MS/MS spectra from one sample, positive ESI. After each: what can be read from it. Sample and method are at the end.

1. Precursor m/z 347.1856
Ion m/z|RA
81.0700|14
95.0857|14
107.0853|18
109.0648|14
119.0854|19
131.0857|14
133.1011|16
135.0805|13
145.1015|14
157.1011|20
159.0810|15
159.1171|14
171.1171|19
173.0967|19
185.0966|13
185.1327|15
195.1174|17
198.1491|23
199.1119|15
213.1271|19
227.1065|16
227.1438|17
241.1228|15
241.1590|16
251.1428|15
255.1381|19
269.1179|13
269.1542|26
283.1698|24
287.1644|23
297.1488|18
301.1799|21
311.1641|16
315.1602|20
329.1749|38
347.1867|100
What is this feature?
Composition C20H27O5+; not identified further. Observed at 510 s.
Peaks:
- 81.0700 = C6H9+
- 95.0857 = C7H11+
- 107.0853 = C8H11+
- 109.0648 = C7H9O+
- 119.0854 = C9H11+
- 131.0857 = C10H11+
- 133.1011 = C10H13+
- 135.0805 = C9H11O+
- 145.1015 = C11H13+
- 157.1011 = C12H13+
- 159.0810 = C11H11O+
- 159.1171 = C12H15+
- 171.1171 = C13H15+
- 173.0967 = C12H13O+
- 185.0966 = C13H13O+
- 185.1327 = C14H17+
- 195.1174 = C15H15+
- 199.1119 = C14H15O+
- 213.1271 = C15H17O+
- 227.1065 = C15H15O2+
- 227.1438 = C16H19O+
- 241.1228 = C16H17O2+
- 241.1590 = C17H21O+
- 251.1428 = C18H19O+
- 255.1381 = C17H19O2+
- 269.1179 = C17H17O3+
- 269.1542 = C18H21O2+
- 283.1698 = C19H23O2+
- 287.1644 = C18H23O3+
- 297.1488 = C19H21O3+
- 301.1799 = C19H25O3+
- 311.1641 = C20H23O3+
- 315.1602 = C19H23O4+
- 329.1749 = C20H25O4+
- 347.1867 = C20H27O5+ (precursor)

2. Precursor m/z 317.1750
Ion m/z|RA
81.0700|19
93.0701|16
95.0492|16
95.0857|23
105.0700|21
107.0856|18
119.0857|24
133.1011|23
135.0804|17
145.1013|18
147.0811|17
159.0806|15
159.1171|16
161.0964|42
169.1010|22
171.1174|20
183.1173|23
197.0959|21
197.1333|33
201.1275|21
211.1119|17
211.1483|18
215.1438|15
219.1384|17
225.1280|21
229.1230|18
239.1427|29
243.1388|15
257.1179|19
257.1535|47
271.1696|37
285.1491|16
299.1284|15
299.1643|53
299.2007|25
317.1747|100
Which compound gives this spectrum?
Composition C19H25O4+; not identified further. Observed at 499 s.
Peaks:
- 81.0700 = C6H9+
- 93.0701 = C7H9+
- 95.0492 = C6H7O+
- 95.0857 = C7H11+
- 105.0700 = C8H9+
- 107.0856 = C8H11+
- 119.0857 = C9H11+
- 133.1011 = C10H13+
- 135.0804 = C9H11O+
- 145.1013 = C11H13+
- 147.0811 = C10H11O+
- 159.0806 = C11H11O+
- 159.1171 = C12H15+
- 161.0964 = C11H13O+
- 169.1010 = C13H13+
- 171.1174 = C13H15+
- 183.1173 = C14H15+
- 197.0959 = C14H13O+
- 197.1333 = C15H17+
- 201.1275 = C14H17O+
- 211.1119 = C15H15O+
- 211.1483 = C16H19+
- 215.1438 = C15H19O+
- 219.1384 = C14H19O2+
- 225.1280 = C16H17O+
- 229.1230 = C15H17O2+
- 239.1427 = C17H19O+
- 243.1388 = C16H19O2+
- 257.1179 = C16H17O3+
- 257.1535 = C17H21O2+
- 271.1696 = C18H23O2+
- 285.1491 = C18H21O3+
- 299.1643 = C19H23O3+
- 317.1747 = C19H25O4+ (precursor)

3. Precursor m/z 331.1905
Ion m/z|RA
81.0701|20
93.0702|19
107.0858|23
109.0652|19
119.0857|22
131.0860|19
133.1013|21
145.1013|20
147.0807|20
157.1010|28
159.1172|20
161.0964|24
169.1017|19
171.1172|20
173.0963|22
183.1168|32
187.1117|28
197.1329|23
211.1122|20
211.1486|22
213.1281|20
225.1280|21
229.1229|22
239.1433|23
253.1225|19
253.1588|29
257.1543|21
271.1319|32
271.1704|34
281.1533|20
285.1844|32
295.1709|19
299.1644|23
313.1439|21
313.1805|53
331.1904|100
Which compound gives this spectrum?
Composition C20H27O4+; not identified further. Observed at 500 s.
Peaks:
- 81.0701 = C6H9+
- 93.0702 = C7H9+
- 107.0858 = C8H11+
- 109.0652 = C7H9O+
- 119.0857 = C9H11+
- 131.0860 = C10H11+
- 133.1013 = C10H13+
- 145.1013 = C11H13+
- 147.0807 = C10H11O+
- 157.1010 = C12H13+
- 159.1172 = C12H15+
- 161.0964 = C11H13O+
- 169.1017 = C13H13+
- 171.1172 = C13H15+
- 173.0963 = C12H13O+
- 183.1168 = C14H15+
- 187.1117 = C13H15O+
- 197.1329 = C15H17+
- 211.1122 = C15H15O+
- 211.1486 = C16H19+
- 213.1281 = C15H17O+
- 225.1280 = C16H17O+
- 229.1229 = C15H17O2+
- 239.1433 = C17H19O+
- 253.1225 = C17H17O2+
- 253.1588 = C18H21O+
- 257.1543 = C17H21O2+
- 271.1704 = C18H23O2+
- 281.1533 = C19H21O2+
- 285.1844 = C19H25O2+
- 299.1644 = C19H23O3+
- 313.1805 = C20H25O3+
- 331.1904 = C20H27O4+ (precursor)

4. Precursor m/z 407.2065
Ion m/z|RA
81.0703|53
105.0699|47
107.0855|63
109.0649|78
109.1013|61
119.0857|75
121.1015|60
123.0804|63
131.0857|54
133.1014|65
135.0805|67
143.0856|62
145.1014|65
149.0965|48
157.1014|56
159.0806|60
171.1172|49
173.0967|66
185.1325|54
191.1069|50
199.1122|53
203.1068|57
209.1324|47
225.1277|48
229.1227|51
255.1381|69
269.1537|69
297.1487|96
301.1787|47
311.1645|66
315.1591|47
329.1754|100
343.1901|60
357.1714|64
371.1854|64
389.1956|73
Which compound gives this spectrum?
Ion C22H31O7+, likely [M+H]+ of C22H30O7; structure open. Observed at 507 s.
Peaks:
- 81.0703 = C6H9+
- 105.0699 = C8H9+
- 107.0855 = C8H11+
- 109.0649 = C7H9O+
- 109.1013 = C8H13+
- 119.0857 = C9H11+
- 121.1015 = C9H13+
- 123.0804 = C8H11O+
- 131.0857 = C10H11+
- 133.1014 = C10H13+
- 135.0805 = C9H11O+
- 143.0856 = C11H11+
- 145.1014 = C11H13+
- 149.0965 = C10H13O+
- 157.1014 = C12H13+
- 159.0806 = C11H11O+
- 171.1172 = C13H15+
- 173.0967 = C12H13O+
- 185.1325 = C14H17+
- 191.1069 = C12H15O2+
- 199.1122 = C14H15O+
- 203.1068 = C13H15O2+
- 209.1324 = C16H17+
- 225.1277 = C16H17O+
- 229.1227 = C15H17O2+
- 255.1381 = C17H19O2+
- 269.1537 = C18H21O2+
- 297.1487 = C19H21O3+
- 311.1645 = C20H23O3+
- 315.1591 = C19H23O4+
- 329.1754 = C20H25O4+
- 343.1901 = C21H27O4+
- 371.1854 = C22H27O5+
- 389.1956 = C22H29O6+

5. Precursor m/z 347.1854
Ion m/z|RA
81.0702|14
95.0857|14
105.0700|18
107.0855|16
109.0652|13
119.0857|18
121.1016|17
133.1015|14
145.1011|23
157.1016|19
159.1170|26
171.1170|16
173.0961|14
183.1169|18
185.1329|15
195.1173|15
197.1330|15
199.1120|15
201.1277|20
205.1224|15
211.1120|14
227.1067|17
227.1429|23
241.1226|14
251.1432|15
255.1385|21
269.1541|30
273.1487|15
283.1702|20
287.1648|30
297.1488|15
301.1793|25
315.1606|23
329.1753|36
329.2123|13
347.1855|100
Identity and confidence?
Composition C20H27O5+; not identified further. Observed at 515 s.
Peaks:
- 81.0702 = C6H9+
- 95.0857 = C7H11+
- 105.0700 = C8H9+
- 107.0855 = C8H11+
- 109.0652 = C7H9O+
- 119.0857 = C9H11+
- 121.1016 = C9H13+
- 133.1015 = C10H13+
- 145.1011 = C11H13+
- 157.1016 = C12H13+
- 159.1170 = C12H15+
- 171.1170 = C13H15+
- 173.0961 = C12H13O+
- 183.1169 = C14H15+
- 185.1329 = C14H17+
- 195.1173 = C15H15+
- 197.1330 = C15H17+
- 199.1120 = C14H15O+
- 201.1277 = C14H17O+
- 205.1224 = C13H17O2+
- 211.1120 = C15H15O+
- 227.1067 = C15H15O2+
- 227.1429 = C16H19O+
- 241.1226 = C16H17O2+
- 251.1432 = C18H19O+
- 255.1385 = C17H19O2+
- 269.1541 = C18H21O2+
- 273.1487 = C17H21O3+
- 283.1702 = C19H23O2+
- 287.1648 = C18H23O3+
- 297.1488 = C19H21O3+
- 301.1793 = C19H25O3+
- 329.1753 = C20H25O4+
- 347.1855 = C20H27O5+ (precursor)

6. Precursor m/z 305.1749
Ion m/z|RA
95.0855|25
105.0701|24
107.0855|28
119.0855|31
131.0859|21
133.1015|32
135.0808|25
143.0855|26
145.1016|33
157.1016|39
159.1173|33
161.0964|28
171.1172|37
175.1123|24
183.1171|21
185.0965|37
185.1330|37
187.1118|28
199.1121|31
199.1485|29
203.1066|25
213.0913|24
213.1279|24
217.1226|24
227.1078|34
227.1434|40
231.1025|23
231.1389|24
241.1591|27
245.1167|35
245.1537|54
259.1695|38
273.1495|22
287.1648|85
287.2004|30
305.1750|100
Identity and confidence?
Composition C18H25O4+; not identified further. Observed at 509 s.
Peaks:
- 95.0855 = C7H11+
- 105.0701 = C8H9+
- 107.0855 = C8H11+
- 119.0855 = C9H11+
- 131.0859 = C10H11+
- 133.1015 = C10H13+
- 135.0808 = C9H11O+
- 143.0855 = C11H11+
- 145.1016 = C11H13+
- 157.1016 = C12H13+
- 159.1173 = C12H15+
- 161.0964 = C11H13O+
- 171.1172 = C13H15+
- 175.1123 = C12H15O+
- 183.1171 = C14H15+
- 185.0965 = C13H13O+
- 185.1330 = C14H17+
- 187.1118 = C13H15O+
- 199.1121 = C14H15O+
- 199.1485 = C15H19+
- 203.1066 = C13H15O2+
- 213.1279 = C15H17O+
- 217.1226 = C14H17O2+
- 227.1434 = C16H19O+
- 231.1025 = C14H15O3+
- 231.1389 = C15H19O2+
- 241.1591 = C17H21O+
- 245.1167 = C15H17O3+
- 245.1537 = C16H21O2+
- 259.1695 = C17H23O2+
- 273.1495 = C17H21O3+
- 287.1648 = C18H23O3+
- 305.1750 = C18H25O4+ (precursor)

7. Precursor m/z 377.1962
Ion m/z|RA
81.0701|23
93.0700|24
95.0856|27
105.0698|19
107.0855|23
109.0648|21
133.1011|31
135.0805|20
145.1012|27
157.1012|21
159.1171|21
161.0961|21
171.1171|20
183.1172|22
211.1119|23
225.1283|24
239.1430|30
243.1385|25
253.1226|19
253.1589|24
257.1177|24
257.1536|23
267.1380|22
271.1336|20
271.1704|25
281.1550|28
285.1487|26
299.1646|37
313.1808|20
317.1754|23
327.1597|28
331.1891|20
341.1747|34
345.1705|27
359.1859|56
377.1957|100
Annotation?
Composition C21H29O6+; not identified further. Observed at 504 s.
Peaks:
- 81.0701 = C6H9+
- 93.0700 = C7H9+
- 95.0856 = C7H11+
- 105.0698 = C8H9+
- 107.0855 = C8H11+
- 109.0648 = C7H9O+
- 133.1011 = C10H13+
- 135.0805 = C9H11O+
- 145.1012 = C11H13+
- 157.1012 = C12H13+
- 159.1171 = C12H15+
- 161.0961 = C11H13O+
- 171.1171 = C13H15+
- 183.1172 = C14H15+
- 211.1119 = C15H15O+
- 225.1283 = C16H17O+
- 239.1430 = C17H19O+
- 243.1385 = C16H19O2+
- 253.1589 = C18H21O+
- 257.1177 = C16H17O3+
- 257.1536 = C17H21O2+
- 267.1380 = C18H19O2+
- 271.1336 = C17H19O3+
- 271.1704 = C18H23O2+
- 285.1487 = C18H21O3+
- 299.1646 = C19H23O3+
- 313.1808 = C20H25O3+
- 317.1754 = C19H25O4+
- 327.1597 = C20H23O4+
- 341.1747 = C21H25O4+
- 345.1705 = C20H25O5+
- 359.1859 = C21H27O5+
- 377.1957 = C21H29O6+ (precursor)

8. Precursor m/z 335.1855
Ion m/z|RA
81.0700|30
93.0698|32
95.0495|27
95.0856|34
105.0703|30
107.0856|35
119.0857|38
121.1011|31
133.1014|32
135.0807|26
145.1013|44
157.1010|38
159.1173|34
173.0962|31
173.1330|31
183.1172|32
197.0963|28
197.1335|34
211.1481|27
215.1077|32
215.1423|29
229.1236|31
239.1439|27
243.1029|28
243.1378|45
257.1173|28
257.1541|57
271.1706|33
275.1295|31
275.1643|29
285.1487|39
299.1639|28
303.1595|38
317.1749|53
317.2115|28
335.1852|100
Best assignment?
Composition C19H27O5+; not identified further. Observed at 510 s.
Peaks:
- 81.0700 = C6H9+
- 93.0698 = C7H9+
- 95.0495 = C6H7O+
- 95.0856 = C7H11+
- 105.0703 = C8H9+
- 107.0856 = C8H11+
- 119.0857 = C9H11+
- 121.1011 = C9H13+
- 133.1014 = C10H13+
- 135.0807 = C9H11O+
- 145.1013 = C11H13+
- 157.1010 = C12H13+
- 159.1173 = C12H15+
- 173.0962 = C12H13O+
- 173.1330 = C13H17+
- 183.1172 = C14H15+
- 197.1335 = C15H17+
- 211.1481 = C16H19+
- 215.1077 = C14H15O2+
- 215.1423 = C15H19O+
- 239.1439 = C17H19O+
- 243.1378 = C16H19O2+
- 257.1173 = C16H17O3+
- 257.1541 = C17H21O2+
- 275.1643 = C17H23O3+
- 285.1487 = C18H21O3+
- 299.1639 = C19H23O3+
- 303.1595 = C18H23O4+
- 317.1749 = C19H25O4+
- 335.1852 = C19H27O5+ (precursor)

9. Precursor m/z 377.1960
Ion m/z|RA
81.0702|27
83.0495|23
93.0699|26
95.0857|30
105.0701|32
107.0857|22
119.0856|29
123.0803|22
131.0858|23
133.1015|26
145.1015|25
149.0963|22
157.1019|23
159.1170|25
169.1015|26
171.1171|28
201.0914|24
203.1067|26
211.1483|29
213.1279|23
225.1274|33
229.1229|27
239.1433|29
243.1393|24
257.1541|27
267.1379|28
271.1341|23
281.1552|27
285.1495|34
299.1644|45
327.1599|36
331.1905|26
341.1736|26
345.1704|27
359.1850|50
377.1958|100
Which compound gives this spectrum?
Ion C21H29O6+, likely [M+H]+ of C21H28O6; structure open. Observed at 517 s.
Peaks:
- 81.0702 = C6H9+
- 83.0495 = C5H7O+
- 93.0699 = C7H9+
- 95.0857 = C7H11+
- 105.0701 = C8H9+
- 107.0857 = C8H11+
- 119.0856 = C9H11+
- 123.0803 = C8H11O+
- 131.0858 = C10H11+
- 133.1015 = C10H13+
- 145.1015 = C11H13+
- 149.0963 = C10H13O+
- 157.1019 = C12H13+
- 159.1170 = C12H15+
- 169.1015 = C13H13+
- 171.1171 = C13H15+
- 201.0914 = C13H13O2+
- 203.1067 = C13H15O2+
- 211.1483 = C16H19+
- 213.1279 = C15H17O+
- 225.1274 = C16H17O+
- 229.1229 = C15H17O2+
- 239.1433 = C17H19O+
- 257.1541 = C17H21O2+
- 267.1379 = C18H19O2+
- 285.1495 = C18H21O3+
- 299.1644 = C19H23O3+
- 327.1599 = C20H23O4+
- 331.1905 = C20H27O4+
- 345.1704 = C20H25O5+
- 359.1850 = C21H27O5+
- 377.1958 = C21H29O6+ (precursor)

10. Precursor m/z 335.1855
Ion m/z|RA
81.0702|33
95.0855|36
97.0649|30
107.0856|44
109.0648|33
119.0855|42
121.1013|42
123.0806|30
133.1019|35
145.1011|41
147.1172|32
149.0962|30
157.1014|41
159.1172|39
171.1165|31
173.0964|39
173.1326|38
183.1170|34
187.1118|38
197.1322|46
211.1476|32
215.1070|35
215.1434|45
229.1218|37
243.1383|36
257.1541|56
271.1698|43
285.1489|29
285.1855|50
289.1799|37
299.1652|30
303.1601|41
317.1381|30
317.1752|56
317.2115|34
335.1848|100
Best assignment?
Composition C19H27O5+; not identified further. Observed at 504 s.
Peaks:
- 81.0702 = C6H9+
- 95.0855 = C7H11+
- 97.0649 = C6H9O+
- 107.0856 = C8H11+
- 109.0648 = C7H9O+
- 119.0855 = C9H11+
- 121.1013 = C9H13+
- 123.0806 = C8H11O+
- 133.1019 = C10H13+
- 145.1011 = C11H13+
- 147.1172 = C11H15+
- 149.0962 = C10H13O+
- 157.1014 = C12H13+
- 159.1172 = C12H15+
- 171.1165 = C13H15+
- 173.0964 = C12H13O+
- 173.1326 = C13H17+
- 183.1170 = C14H15+
- 187.1118 = C13H15O+
- 197.1322 = C15H17+
- 211.1476 = C16H19+
- 215.1070 = C14H15O2+
- 215.1434 = C15H19O+
- 229.1218 = C15H17O2+
- 243.1383 = C16H19O2+
- 257.1541 = C17H21O2+
- 271.1698 = C18H23O2+
- 285.1489 = C18H21O3+
- 289.1799 = C18H25O3+
- 299.1652 = C19H23O3+
- 303.1601 = C18H23O4+
- 317.1752 = C19H25O4+
- 335.1848 = C19H27O5+ (precursor)

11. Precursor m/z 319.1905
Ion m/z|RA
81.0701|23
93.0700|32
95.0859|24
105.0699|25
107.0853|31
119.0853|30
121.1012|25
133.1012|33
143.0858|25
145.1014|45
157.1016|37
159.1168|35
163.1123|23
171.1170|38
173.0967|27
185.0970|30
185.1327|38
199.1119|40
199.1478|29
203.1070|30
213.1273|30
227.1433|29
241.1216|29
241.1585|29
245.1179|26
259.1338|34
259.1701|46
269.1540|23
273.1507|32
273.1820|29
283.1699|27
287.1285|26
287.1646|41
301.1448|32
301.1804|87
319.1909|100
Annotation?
Composition C19H27O4+; not identified further. Observed at 518 s.
Peaks:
- 81.0701 = C6H9+
- 93.0700 = C7H9+
- 95.0859 = C7H11+
- 105.0699 = C8H9+
- 107.0853 = C8H11+
- 119.0853 = C9H11+
- 121.1012 = C9H13+
- 133.1012 = C10H13+
- 143.0858 = C11H11+
- 145.1014 = C11H13+
- 157.1016 = C12H13+
- 159.1168 = C12H15+
- 163.1123 = C11H15O+
- 171.1170 = C13H15+
- 173.0967 = C12H13O+
- 185.0970 = C13H13O+
- 185.1327 = C14H17+
- 199.1119 = C14H15O+
- 199.1478 = C15H19+
- 203.1070 = C13H15O2+
- 213.1273 = C15H17O+
- 227.1433 = C16H19O+
- 241.1216 = C16H17O2+
- 241.1585 = C17H21O+
- 245.1179 = C15H17O3+
- 259.1338 = C16H19O3+
- 259.1701 = C17H23O2+
- 269.1540 = C18H21O2+
- 283.1699 = C19H23O2+
- 287.1646 = C18H23O3+
- 301.1804 = C19H25O3+
- 319.1909 = C19H27O4+ (precursor)

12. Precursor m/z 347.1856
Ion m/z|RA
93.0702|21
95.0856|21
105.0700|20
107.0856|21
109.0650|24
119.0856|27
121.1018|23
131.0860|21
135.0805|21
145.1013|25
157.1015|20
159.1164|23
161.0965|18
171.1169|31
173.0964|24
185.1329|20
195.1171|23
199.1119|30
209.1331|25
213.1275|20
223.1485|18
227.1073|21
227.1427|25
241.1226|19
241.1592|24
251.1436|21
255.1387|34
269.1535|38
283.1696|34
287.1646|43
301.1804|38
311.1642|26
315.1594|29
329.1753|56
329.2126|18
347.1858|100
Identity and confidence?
Composition C20H27O5+; not identified further. Observed at 503 s.
Peaks:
- 93.0702 = C7H9+
- 95.0856 = C7H11+
- 105.0700 = C8H9+
- 107.0856 = C8H11+
- 109.0650 = C7H9O+
- 119.0856 = C9H11+
- 121.1018 = C9H13+
- 131.0860 = C10H11+
- 135.0805 = C9H11O+
- 145.1013 = C11H13+
- 157.1015 = C12H13+
- 159.1164 = C12H15+
- 161.0965 = C11H13O+
- 171.1169 = C13H15+
- 173.0964 = C12H13O+
- 185.1329 = C14H17+
- 195.1171 = C15H15+
- 199.1119 = C14H15O+
- 209.1331 = C16H17+
- 213.1275 = C15H17O+
- 223.1485 = C17H19+
- 227.1073 = C15H15O2+
- 227.1427 = C16H19O+
- 241.1226 = C16H17O2+
- 241.1592 = C17H21O+
- 251.1436 = C18H19O+
- 255.1387 = C17H19O2+
- 269.1535 = C18H21O2+
- 283.1696 = C19H23O2+
- 287.1646 = C18H23O3+
- 301.1804 = C19H25O3+
- 311.1642 = C20H23O3+
- 315.1594 = C19H23O4+
- 329.1753 = C20H25O4+
- 347.1858 = C20H27O5+ (precursor)

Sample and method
Source given for the study: environmental samples
Acquired on: Q Exactive
Sample: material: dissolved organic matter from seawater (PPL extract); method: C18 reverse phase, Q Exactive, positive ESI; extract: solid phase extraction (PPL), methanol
Data set: Lab ETNP 2017 and 2018
